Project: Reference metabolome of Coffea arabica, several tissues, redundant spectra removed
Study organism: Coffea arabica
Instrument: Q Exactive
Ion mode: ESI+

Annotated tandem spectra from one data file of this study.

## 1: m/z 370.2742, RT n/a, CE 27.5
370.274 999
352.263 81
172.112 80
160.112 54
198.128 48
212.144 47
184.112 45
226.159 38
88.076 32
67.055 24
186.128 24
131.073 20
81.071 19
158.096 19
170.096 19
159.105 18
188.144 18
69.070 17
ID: Composition C24H36NO2+; not identified further.
Annotated peaks: 67.055 C5H7+ | 69.070 C5H9+ | 81.071 C6H9+ | 88.076 C4H10NO+ | 131.073 C9H9N+• | 158.096 C11H12N+ | 159.105 C11H13N+• | 160.112 C11H14N+ | 170.096 C12H12N+ | 172.112 C12H14N+ loss of C12H22O2 | 184.112 C13H14N+ loss of C11H22O2 | 186.128 C13H16N+ loss of C11H20O2 | 188.144 C13H18N+ loss of C11H18O2 | 198.128 C14H16N+ loss of C10H20O2 | 212.144 C15H18N+ loss of C9H18O2 | 226.159 C16H20N+ loss of C8H16O2 | 352.263 C24H34NO+ loss of H2O | 370.274 precursor

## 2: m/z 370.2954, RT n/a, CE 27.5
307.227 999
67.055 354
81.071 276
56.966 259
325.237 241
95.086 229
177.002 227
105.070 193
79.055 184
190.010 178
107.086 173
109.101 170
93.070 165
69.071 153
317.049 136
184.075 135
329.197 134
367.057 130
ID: Composition C21H40NO4+; not identified further.
Annotated peaks: 67.055 C5H7+ | 69.071 C5H9+ | 79.055 C6H7+ | 81.071 C6H9+ | 93.070 C7H9+ | 95.086 C7H11+ | 105.070 C8H9+ | 107.086 C8H11+ | 109.101 C8H13+ | 307.227 C19H31O3+ loss of C2H9NO | 325.237 C19H33O4+ loss of C2H7N

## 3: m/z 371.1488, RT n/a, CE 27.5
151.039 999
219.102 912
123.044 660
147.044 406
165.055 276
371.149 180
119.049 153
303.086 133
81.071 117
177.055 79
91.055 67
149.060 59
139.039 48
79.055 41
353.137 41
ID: Composition C21H23O6+; not identified further.
Annotated peaks: 79.055 C6H7+ | 81.071 C6H9+ | 91.055 C7H7+ | 119.049 C8H7O+ | 123.044 C7H7O2+ | 139.039 C7H7O3+ | 147.044 C9H7O2+ | 149.060 C9H9O2+ | 151.039 C8H7O3+ | 165.055 C9H9O3+ | 177.055 C10H9O3+ loss of C11H14O3 | 219.102 C13H15O3+ loss of C8H8O3 | 303.086 C16H15O6+ loss of C5H8 | 371.149 precursor

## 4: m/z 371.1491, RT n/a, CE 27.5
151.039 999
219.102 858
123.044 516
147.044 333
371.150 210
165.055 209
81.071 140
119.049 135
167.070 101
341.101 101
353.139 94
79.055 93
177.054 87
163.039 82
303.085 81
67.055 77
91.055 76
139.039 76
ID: Composition C21H23O6+; not identified further. Class: Flavonoids.
Annotated peaks: 67.055 C5H7+ | 79.055 C6H7+ | 81.071 C6H9+ | 91.055 C7H7+ | 119.049 C8H7O+ | 123.044 C7H7O2+ | 139.039 C7H7O3+ | 147.044 C9H7O2+ | 151.039 C8H7O3+ | 163.039 C9H7O3+ | 165.055 C9H9O3+ | 167.070 C9H11O3+ | 177.054 C10H9O3+ loss of C11H14O3 | 219.102 C13H15O3+ loss of C8H8O3 | 353.139 C21H21O5+ loss of H2O | 371.150 precursor

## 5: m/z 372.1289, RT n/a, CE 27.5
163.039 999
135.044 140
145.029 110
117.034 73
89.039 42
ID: Likely formula C16H18O9 ([M+NH4]+, ion C16H22NO9+). Class: Cinnamic acids and derivatives.
Ranked candidates for C16H18O9 [M+NH4]+: Chlorogenic Acid, O=C(C=Cc1ccc(O)c(O)c1)OC1CC(O)(C(=O)O)CC(O)C1O (0.10) | none of these (0.90)
Annotated peaks: 89.039 C7H5+ | 117.034 C8H5O+ | 135.044 C8H7O2+ | 145.029 C9H5O2+ | 163.039 C9H7O3+

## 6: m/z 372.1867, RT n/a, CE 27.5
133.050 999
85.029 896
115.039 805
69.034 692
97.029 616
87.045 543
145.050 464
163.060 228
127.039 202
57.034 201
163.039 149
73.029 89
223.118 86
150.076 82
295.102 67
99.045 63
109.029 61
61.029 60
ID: Likely formula C14H26O10 ([M+NH4]+, ion C14H30NO10+). Class: Organooxygen compounds.
Ranked candidates for C14H26O10 [M+NH4]+: CCCOC1OC(COC2OCC(O)C(O)C2O)C(O)C(O)C1O (0.25) | CC(C)OC1OC(COC2OCC(O)C(O)C2O)C(O)C(O)C1O (0.04) | none of these (0.71)
Annotated peaks: 57.034 C3H5O+ | 61.029 C2H5O2+ | 69.034 C4H5O+ | 73.029 C3H5O2+ | 85.029 C4H5O2+ | 87.045 C4H7O2+ | 97.029 C5H5O2+ | 99.045 C5H7O2+ | 109.029 C6H5O2+ | 115.039 C5H7O3+ | 127.039 C6H7O3+ | 133.050 C5H9O4+ | 145.050 C6H9O4+ | 150.076 C5H12NO4+ | 163.039 C9H7O3+ | 163.060 C6H11O5+ | 223.118 C9H19O6+ loss of C5H11NO4 | 295.102 C11H19O9+ loss of C3H11NO

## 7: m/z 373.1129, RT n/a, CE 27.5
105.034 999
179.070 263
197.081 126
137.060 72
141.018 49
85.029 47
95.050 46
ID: C16H20O10, [M+H]+: 6-(3-benzoyloxy-2-hydroxypropoxy)-3,4,5-trihydroxyoxane-2-carboxylic acid or an isomer (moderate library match). C(=O)(O)C1OC(OCC(O)COC(=O)c2ccccc2)C(O)C(O)C1O.
Annotated peaks: 85.029 C4H5O2+ | 95.050 C6H7O+ | 105.034 C7H5O+ | 141.018 C6H5O4+ | 179.070 C10H11O3+ loss of C6H10O7 | 197.081 C10H13O4+ loss of C6H8O6

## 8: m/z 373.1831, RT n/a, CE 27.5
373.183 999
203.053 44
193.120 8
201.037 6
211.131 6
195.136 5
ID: Likely formula C16H30O8 ([M+Na]+, ion C16H30NaO8+). Class: Fatty Acyls.
Annotated peaks: 193.120 C10H18NaO2+ loss of C6H12O6 | 195.136 C10H20NaO2+ loss of C6H10O6 | 201.037 C6H10NaO6+ loss of C10H20O2 | 203.053 C6H12NaO6+ loss of C10H18O2 | 211.131 C10H20NaO3+ loss of C6H10O5 | 373.183 precursor

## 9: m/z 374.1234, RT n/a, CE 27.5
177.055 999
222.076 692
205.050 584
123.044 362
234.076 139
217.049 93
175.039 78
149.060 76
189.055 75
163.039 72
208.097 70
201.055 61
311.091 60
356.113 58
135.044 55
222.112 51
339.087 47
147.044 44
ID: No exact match. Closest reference: Puerins I-IV, CCN1C(=O)CCC1c1c(O)cc(O)c2c1OC(c1ccc(O)c(O)c1)C(O)C2 ([M+H]+ 402.1547), shifted by -28.0313 (-C2H4). So [M+H]+ of C19H19NO7. The formula is firmer than the structure.
Annotated peaks: 123.044 C7H7O2+ | 135.044 C8H7O2+ | 163.039 C9H7O3+ | 175.039 C10H7O3+ loss of C9H13NO4 | 177.055 C10H9O3+ loss of C9H11NO4 | 189.055 C11H9O3+ loss of C8H11NO4 | 205.050 C11H9O4+ loss of C8H11NO3 | 222.076 C11H12NO4+ loss of C8H8O3 | 234.076 C12H12NO4+ loss of C7H8O3 | 311.091 C18H15O5+ loss of CH5NO2 | 356.113 C19H18NO6+ loss of H2O

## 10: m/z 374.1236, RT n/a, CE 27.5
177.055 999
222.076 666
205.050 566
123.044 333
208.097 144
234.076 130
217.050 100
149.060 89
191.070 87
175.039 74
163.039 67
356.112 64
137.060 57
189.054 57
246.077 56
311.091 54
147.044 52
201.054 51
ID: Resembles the [M+H]+ spectrum of Puerins I-IV (CCN1C(=O)CCC1c1c(O)cc(O)c2c1OC(c1ccc(O)c(O)c1)C(O)C2, m/z 402.1547); the precursor differs by -C2H4. That gives C19H19NO7 ([M+H]+). Treat the relationship as a lead only.
Annotated peaks: 123.044 C7H7O2+ | 163.039 C9H7O3+ | 175.039 C10H7O3+ loss of C9H13NO4 | 177.055 C10H9O3+ loss of C9H11NO4 | 189.054 C11H9O3+ loss of C8H11NO4 | 205.050 C11H9O4+ loss of C8H11NO3 | 222.076 C11H12NO4+ loss of C8H8O3 | 234.076 C12H12NO4+ loss of C7H8O3 | 246.077 C13H12NO4+ loss of C6H8O3 | 311.091 C18H15O5+ loss of CH5NO2

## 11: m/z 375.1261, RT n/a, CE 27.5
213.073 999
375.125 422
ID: Likely formula C14H24O10 ([M+Na]+, ion C14H24NaO10+).
Annotated peaks: 213.073 C8H14NaO5+ loss of C6H10O5 | 375.125 precursor

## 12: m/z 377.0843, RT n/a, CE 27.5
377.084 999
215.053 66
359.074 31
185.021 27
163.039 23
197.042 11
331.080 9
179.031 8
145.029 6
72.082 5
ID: Neutral formula C16H18O9 ([M+Na]+); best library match Chlorogenic Acid, SMILES O=C(C=Cc1ccc(O)c(O)c1)OC1CC(O)(C(=O)O)CC(O)C1O.
Annotated peaks: 163.039 C9H7O3+ caffeoyl acylium | 179.031 C7H8NaO4+ loss of C9H10O5 | 185.021 C9H6NaO3+ loss of C7H12O6 | 197.042 C7H10NaO5+ loss of C9H8O4 | 215.053 C7H12NaO6+ loss of C9H6O3 | 359.074 C16H16NaO8+ loss of H2O | 377.084 precursor

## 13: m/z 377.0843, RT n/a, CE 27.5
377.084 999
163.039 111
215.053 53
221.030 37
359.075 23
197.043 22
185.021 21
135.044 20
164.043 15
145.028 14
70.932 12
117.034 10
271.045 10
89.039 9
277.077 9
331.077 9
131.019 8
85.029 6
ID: C16H18O9, [M+Na]+: Chlorogenic Acid or an isomer (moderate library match). O=C(C=Cc1ccc(O)c(O)c1)OC1CC(O)(C(=O)O)CC(O)C1O The isomer Cryptochlorogenic acid (O=C(C=Cc1ccc(O)c(O)c1)OC1C(O)CC(O)(C(=O)O)CC1O) fits about as well.
Annotated peaks: 117.034 C8H5O+ | 135.044 C8H7O2+ | 145.028 C9H5O2+ | 163.039 C9H7O3+ | 185.021 C9H6NaO3+ loss of C7H12O6 | 197.043 C7H10NaO5+ loss of C9H8O4 | 215.053 C7H12NaO6+ loss of C9H6O3 | 377.084 precursor

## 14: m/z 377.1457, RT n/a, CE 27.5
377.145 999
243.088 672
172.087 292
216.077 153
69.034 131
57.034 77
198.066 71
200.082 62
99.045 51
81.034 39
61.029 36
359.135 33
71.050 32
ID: [M+H]+ of Riboflavin (C17H20N4O6); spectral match. Cc1cc2nc3c(=O)[nH]c(=O)nc-3n(CC(O)C(O)C(O)CO)c2cc1C.
Annotated peaks: 57.034 C3H5O+ | 61.029 C2H5O2+ | 69.034 C4H5O+ | 71.050 C4H7O+ | 81.034 C5H5O+ | 99.045 C5H7O2+ | 172.087 C10H10N3+ | 198.066 C11H8N3O+ loss of C6H13NO5 | 200.082 C11H10N3O+ loss of C6H11NO5 | 216.077 C11H10N3O2+ loss of C6H11NO4 | 243.088 C12H11N4O2+ from *n1c2nc(=O)[nH]c(=O)c-2nc2cc(C)c(C)cc21 | 359.135 C17H19N4O5+ loss of H2O | 377.145 precursor

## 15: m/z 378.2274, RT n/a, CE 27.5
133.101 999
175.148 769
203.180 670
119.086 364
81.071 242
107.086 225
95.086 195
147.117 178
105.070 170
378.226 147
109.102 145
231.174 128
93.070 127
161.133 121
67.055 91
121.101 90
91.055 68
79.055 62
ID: Composition C21H32NO5+; not identified further.
Annotated peaks: 67.055 C5H7+ | 79.055 C6H7+ | 81.071 C6H9+ | 91.055 C7H7+ | 93.070 C7H9+ | 95.086 C7H11+ | 105.070 C8H9+ | 107.086 C8H11+ | 109.102 C8H13+ | 119.086 C9H11+ | 121.101 C9H13+ | 133.101 C10H13+ | 147.117 C11H15+ | 161.133 C12H17+ | 175.148 C13H19+ | 203.180 C15H23+ loss of C6H9NO5 | 231.174 C16H23O+ loss of C5H9NO4 | 378.226 precursor

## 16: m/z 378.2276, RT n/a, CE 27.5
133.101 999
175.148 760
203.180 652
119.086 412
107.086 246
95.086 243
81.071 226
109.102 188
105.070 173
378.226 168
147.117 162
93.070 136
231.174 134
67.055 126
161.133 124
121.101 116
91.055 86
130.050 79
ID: Composition C21H32NO5+; not identified further.
Annotated peaks: 67.055 C5H7+ | 81.071 C6H9+ | 91.055 C7H7+ | 93.070 C7H9+ | 95.086 C7H11+ | 105.070 C8H9+ | 107.086 C8H11+ | 109.102 C8H13+ | 119.086 C9H11+ | 121.101 C9H13+ | 130.050 C5H8NO3+ | 133.101 C10H13+ | 147.117 C11H15+ | 161.133 C12H17+ | 175.148 C13H19+ | 203.180 C15H23+ loss of C6H9NO5 | 231.174 C16H23O+ loss of C5H9NO4 | 378.226 precursor

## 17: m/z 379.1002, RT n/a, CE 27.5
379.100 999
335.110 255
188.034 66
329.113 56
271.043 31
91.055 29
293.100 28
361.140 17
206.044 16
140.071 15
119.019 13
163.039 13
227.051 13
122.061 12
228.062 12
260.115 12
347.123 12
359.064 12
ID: Likely formula C16H20O9 ([M+Na]+, ion C16H20NaO9+).
Ranked candidates for C16H20O9 [M+Na]+: O=C(O)CC(=O)OCC1OC(OCc2ccccc2)C(O)C(O)C1O (0.52) | none of these (0.48)
Annotated peaks: 91.055 C7H7+ | 163.039 C9H7O3+ | 271.043 C9H12NaO8+ loss of C7H8O | 293.100 C13H18NaO6+ loss of C3H2O3 | 335.110 C15H20NaO7+ loss of CO2 | 379.100 precursor

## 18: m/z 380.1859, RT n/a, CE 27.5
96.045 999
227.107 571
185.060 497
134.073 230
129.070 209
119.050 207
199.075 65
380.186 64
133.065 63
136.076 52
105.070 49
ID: Composition C23H26NO4+; not identified further.
Annotated peaks: 96.045 C5H6NO+ | 105.070 C8H9+ | 119.050 C8H7O+ | 129.070 C10H9+ | 133.065 C9H9O+ | 134.073 C9H10O+• | 185.060 C12H9O2+ loss of C11H17NO2 | 199.075 C13H11O2+ loss of C10H15NO2 | 227.107 C15H15O2+ loss of C8H11NO2 | 380.186 precursor

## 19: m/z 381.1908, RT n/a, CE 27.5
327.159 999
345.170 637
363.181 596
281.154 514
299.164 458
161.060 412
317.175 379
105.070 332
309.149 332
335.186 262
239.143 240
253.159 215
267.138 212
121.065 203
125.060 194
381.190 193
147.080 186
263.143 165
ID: Likely formula C20H28O7 ([M+H]+, ion C20H29O7+).
Annotated peaks: 105.070 C8H9+ | 121.065 C8H9O+ | 125.060 C7H9O2+ | 147.080 C10H11O+ | 161.060 C10H9O2+ | 239.143 C17H19O+ loss of C3H10O6 | 253.159 C18H21O+ loss of C2H8O6 | 263.143 C19H19O+ loss of CH10O6 | 267.138 C18H19O2+ loss of C2H10O5 | 281.154 C19H21O2+ loss of CH8O5 | 309.149 C20H21O3+ loss of H8O4 | 317.175 C19H25O4+ loss of CH2O2 + H2O | 327.159 C20H23O4+ loss of 3 H2O | 335.186 C19H27O5+ loss of CH2O2 | 345.170 C20H25O5+ loss of 2 H2O | 363.181 C20H27O6+ loss of H2O | 381.190 precursor

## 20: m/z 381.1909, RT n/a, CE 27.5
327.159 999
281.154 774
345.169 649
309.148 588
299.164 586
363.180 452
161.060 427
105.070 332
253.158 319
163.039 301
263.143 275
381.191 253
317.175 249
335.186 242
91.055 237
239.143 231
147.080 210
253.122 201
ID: Likely formula C20H28O7 ([M+H]+, ion C20H29O7+).
Annotated peaks: 91.055 C7H7+ | 105.070 C8H9+ | 147.080 C10H11O+ | 161.060 C10H9O2+ | 163.039 C9H7O3+ | 239.143 C17H19O+ loss of C3H10O6 | 253.122 C17H17O2+ loss of C3H12O5 | 253.158 C18H21O+ loss of C2H8O6 | 263.143 C19H19O+ loss of CH10O6 | 281.154 C19H21O2+ loss of CH8O5 | 299.164 C19H23O3+ loss of CH6O4 | 309.148 C20H21O3+ loss of H8O4 | 317.175 C19H25O4+ loss of CH2O2 + H2O | 327.159 C20H23O4+ loss of 3 H2O | 335.186 C19H27O5+ loss of CH2O2 | 345.169 C20H25O5+ loss of 2 H2O | 363.180 C20H27O6+ loss of H2O | 381.191 precursor

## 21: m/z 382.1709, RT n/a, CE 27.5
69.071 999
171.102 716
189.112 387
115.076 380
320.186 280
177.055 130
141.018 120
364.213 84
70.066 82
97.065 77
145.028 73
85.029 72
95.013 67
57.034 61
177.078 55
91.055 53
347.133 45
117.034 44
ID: Likely formula C15H24O10 ([M+NH4]+, ion C15H28NO10+).
Annotated peaks: 57.034 C3H5O+ | 69.071 C5H9+ | 85.029 C4H5O2+ | 91.055 C7H7+ | 95.013 C5H3O2+ | 97.065 C6H9O+ | 115.076 C6H11O2+ | 117.034 C8H5O+ | 141.018 C6H5O4+ | 145.028 C9H5O2+ | 171.102 C9H15O3+ | 177.055 C10H9O3+ | 189.112 C9H17O4+ loss of C6H11NO6

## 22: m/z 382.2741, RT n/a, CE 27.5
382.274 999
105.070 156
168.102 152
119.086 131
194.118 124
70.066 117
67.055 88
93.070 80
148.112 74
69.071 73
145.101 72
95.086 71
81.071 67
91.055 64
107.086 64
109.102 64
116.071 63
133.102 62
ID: Composition C25H36NO2+; not identified further.
Annotated peaks: 67.055 C5H7+ | 69.071 C5H9+ | 70.066 C4H8N+ | 81.071 C6H9+ | 91.055 C7H7+ | 93.070 C7H9+ | 95.086 C7H11+ | 105.070 C8H9+ | 107.086 C8H11+ | 109.102 C8H13+ | 116.071 C5H10NO2+ | 119.086 C9H11+ | 133.102 C10H13+ | 145.101 C11H13+ | 148.112 C10H14N+ | 168.102 C9H14NO2+ | 194.118 C11H16NO2+ loss of C14H20 | 382.274 precursor

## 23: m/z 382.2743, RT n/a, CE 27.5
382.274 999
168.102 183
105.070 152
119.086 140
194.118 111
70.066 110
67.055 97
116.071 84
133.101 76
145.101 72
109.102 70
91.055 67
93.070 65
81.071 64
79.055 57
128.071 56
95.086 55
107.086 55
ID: Composition C25H36NO2+; not identified further.
Annotated peaks: 67.055 C5H7+ | 70.066 C4H8N+ | 79.055 C6H7+ | 81.071 C6H9+ | 91.055 C7H7+ | 93.070 C7H9+ | 95.086 C7H11+ | 105.070 C8H9+ | 107.086 C8H11+ | 109.102 C8H13+ | 116.071 C5H10NO2+ | 119.086 C9H11+ | 128.071 C6H10NO2+ | 133.101 C10H13+ | 145.101 C11H13+ | 168.102 C9H14NO2+ | 194.118 C11H16NO2+ loss of C14H20 | 382.274 precursor

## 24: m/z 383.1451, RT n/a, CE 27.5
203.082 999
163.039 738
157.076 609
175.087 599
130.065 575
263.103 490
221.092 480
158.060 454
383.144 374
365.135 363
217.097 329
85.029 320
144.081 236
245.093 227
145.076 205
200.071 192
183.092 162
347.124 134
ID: Likely formula C17H22N2O8 ([M+H]+, ion C17H23N2O8+).
Annotated peaks: 85.029 C4H5O2+ | 130.065 C9H8N+ | 144.081 C10H10N+ | 145.076 C9H9N2+ | 157.076 C10H9N2+ | 158.060 C10H8NO+ | 163.039 C9H7O3+ | 175.087 C10H11N2O+ | 183.092 C12H11N2+ | 200.071 C12H10NO2+ loss of C5H13NO6 | 203.082 C11H11N2O2+ loss of C6H12O6 | 217.097 C12H13N2O2+ loss of C5H10O6 | 221.092 C11H13N2O3+ loss of C6H10O5 | 245.093 C13H13N2O3+ loss of C4H10O5 | 263.103 C13H15N2O4+ loss of C4H8O4 | 347.124 C17H19N2O6+ loss of 2 H2O | 365.135 C17H21N2O7+ loss of H2O | 383.144 precursor

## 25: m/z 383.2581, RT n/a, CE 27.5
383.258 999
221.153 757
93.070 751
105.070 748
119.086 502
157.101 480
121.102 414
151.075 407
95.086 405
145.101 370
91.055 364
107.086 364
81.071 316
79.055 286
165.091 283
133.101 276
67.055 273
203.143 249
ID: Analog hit: 5-[2-(furan-3-yl)ethyl]-8-hydroxy-5,6,8a-trimethyl-3,4,4a,6,7,8-hexahydronaphthalene-1-carboxylic acid | CC1CC(O)C2(C)C(C(=O)O)=CCCC2C1(C)CCc1ccoc1 | [M+H-H2O]+ | delta +68.0626 | +C5H8. That gives C25H35O3+. The scaffold is a hypothesis.
Annotated peaks: 67.055 C5H7+ | 79.055 C6H7+ | 81.071 C6H9+ | 91.055 C7H7+ | 93.070 C7H9+ | 95.086 C7H11+ | 105.070 C8H9+ | 107.086 C8H11+ | 119.086 C9H11+ | 121.102 C9H13+ | 133.101 C10H13+ | 145.101 C11H13+ | 157.101 C12H13+ | 203.143 C14H19O+ loss of C11H16O2 | 383.258 precursor

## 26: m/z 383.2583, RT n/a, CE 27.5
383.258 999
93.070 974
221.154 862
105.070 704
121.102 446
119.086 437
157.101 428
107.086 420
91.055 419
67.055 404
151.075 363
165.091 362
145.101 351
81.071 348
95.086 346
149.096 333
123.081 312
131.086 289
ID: Likely formula C25H34O3 ([M+H]+, ion C25H35O3+).
Ranked candidates for C25H34O3 [M+H]+: 5,6-epoxy-3-hydroxy-5,6-dihydro-12'-apo-beta-caroten-12'-al, CC(C=O)=CC=CC=C(C)C=CC=C(C)C=CC12OC1(C)CC(O)CC2(C)C (0.25) | CC(C=O)=CC=CC=C(C)C=CC=C(C)C=C=C1C(C)(C)CC(O)CC1(C)O (0.04) | CC(C=CC=C(C)C=CC1=C(C)C(=O)C(O)CC1(C)C)=CC=CC=C(C)CO (in silico) (0.03) | none of these (0.68)
Annotated peaks: 67.055 C5H7+ | 81.071 C6H9+ | 91.055 C7H7+ | 93.070 C7H9+ | 95.086 C7H11+ | 105.070 C8H9+ | 107.086 C8H11+ | 119.086 C9H11+ | 121.102 C9H13+ | 123.081 C8H11O+ | 131.086 C10H11+ | 145.101 C11H13+ | 149.096 C10H13O+ | 151.075 C9H11O2+ | 157.101 C12H13+ | 165.091 C10H13O2+ | 221.154 C14H21O2+ loss of C11H14O | 383.258 precursor

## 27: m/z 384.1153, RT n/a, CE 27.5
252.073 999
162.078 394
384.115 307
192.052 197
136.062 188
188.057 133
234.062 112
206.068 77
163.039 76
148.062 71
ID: [M+H]+ of S-N6-succinyladenosine (C14H17N5O8); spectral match. O=C(O)CC(Nc1ncnc2c1ncn2C1OC(CO)C(O)C1O)C(=O)O.
Annotated peaks: 136.062 C5H6N5+ protonated adenine | 148.062 C6H6N5+ | 162.078 C7H8N5+ | 192.052 C7H6N5O2+ loss of C7H12O6 | 206.068 C8H8N5O2+ loss of C6H10O6 | 234.062 C9H8N5O3+ loss of C5H10O5 | 252.073 C9H10N5O4+ from *n1cnc2c(NC(CC(=O)O)C(=O)O)ncnc21 | 384.115 precursor

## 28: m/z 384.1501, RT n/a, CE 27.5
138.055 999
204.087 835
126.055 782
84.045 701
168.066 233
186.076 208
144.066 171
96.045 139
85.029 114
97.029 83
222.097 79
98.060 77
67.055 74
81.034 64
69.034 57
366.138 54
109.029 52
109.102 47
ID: [M+H]+, C14H25NO11, OC1OC(CO)C(OC2OC(CO)C(O)C(O)C2O)C(O)C1NC(C)=O, Gal.beta.1-4GlcNAc [level 2] The isomer Glycan Lacto-N-biose (CC(=O)NC1C(O)OC(CO)C(O)C1OC1OC(CO)C(O)C(O)C1O) fits about as well.
Annotated peaks: 69.034 C4H5O+ | 81.034 C5H5O+ | 84.045 C4H6NO+ | 85.029 C4H5O2+ | 96.045 C5H6NO+ | 97.029 C5H5O2+ | 98.060 C5H8NO+ | 109.029 C6H5O2+ | 126.055 C6H8NO2+ | 138.055 C7H8NO2+ | 144.066 C6H10NO3+ | 168.066 C8H10NO3+ | 186.076 C8H12NO4+ loss of C6H14O7 | 204.087 C8H14NO5+ loss of C6H12O6 | 222.097 C8H16NO6+ loss of C6H10O5

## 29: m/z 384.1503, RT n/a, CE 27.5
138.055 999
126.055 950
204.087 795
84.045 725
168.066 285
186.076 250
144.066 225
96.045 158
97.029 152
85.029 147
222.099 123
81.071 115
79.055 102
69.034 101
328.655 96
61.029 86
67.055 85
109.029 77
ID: [M+H]+ of C14H25NO11: Gal.beta.1-4GlcNAc, CC(=O)NC1C(O)OC(CO)C(OC2OC(CO)C(O)C(O)C2O)C1O, or an isomer much like it. Class: Organooxygen compounds.
Ranked candidates for C14H25NO11 [M+H]+: Gal.beta.1-4GlcNAc, CC(=O)NC1C(O)OC(CO)C(OC2OC(CO)C(O)C(O)C2O)C1O (0.26) | Glycan Lacto-N-biose, CC(=O)NC1C(O)OC(CO)C(O)C1OC1OC(CO)C(O)C(O)C1O (0.14) | beta-Galp-(1->6)-GlcNAcp, CC(=O)NC1C(O)OC(COC2OC(CO)C(O)C(O)C2O)C(O)C1O (0.07) | beta-GalpNAc-(1->2)-Galp, CC(=O)NC1C(OC2C(O)OC(CO)C(O)C2O)OC(CO)C(O)C1O (0.03) | none of these (0.50)
Annotated peaks: 61.029 C2H5O2+ | 67.055 C5H7+ | 69.034 C4H5O+ | 79.055 C6H7+ | 81.071 C6H9+ | 84.045 C4H6NO+ | 85.029 C4H5O2+ | 96.045 C5H6NO+ | 97.029 C5H5O2+ | 109.029 C6H5O2+ | 126.055 C6H8NO2+ | 138.055 C7H8NO2+ | 144.066 C6H10NO3+ | 168.066 C8H10NO3+ | 186.076 C8H12NO4+ loss of C6H14O7 | 204.087 C8H14NO5+ loss of C6H12O6
